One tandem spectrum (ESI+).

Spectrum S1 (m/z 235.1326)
{"MZ": [55.055, 56.058, 83.086, 84.089, 85.065, 107.049, 113.060, 127.003, 135.081, 149.060, 154.968, 165.055, 165.091, 172.977, 175.111, 209.911, 230.175, 235.132], "abundance": [950, 51, 1000, 35, 44, 37, 43, 35, 111, 41, 36, 34, 54, 95, 42, 37, 34, 53], "ion": ["C4H7+", "", "C6H11+", "", "C5H9O+", "", "C6H9O2+", "", "C9H11O+", "C9H9O2+ (loss of C5H10O)", "", "", "C10H13O2+ (loss of C4H6O)", "", "C12H15O+ (loss of C2H4O2)", "", "", "C14H19O3+ (precursor)"]}
Best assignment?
Ion formula C14H19O3+; adduct and structure open. Estimated probability 1.00. RT 4.2 min.

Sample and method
Species: Homo sapiens
MS platform: Q Exactive
Material: blood plasma
Project: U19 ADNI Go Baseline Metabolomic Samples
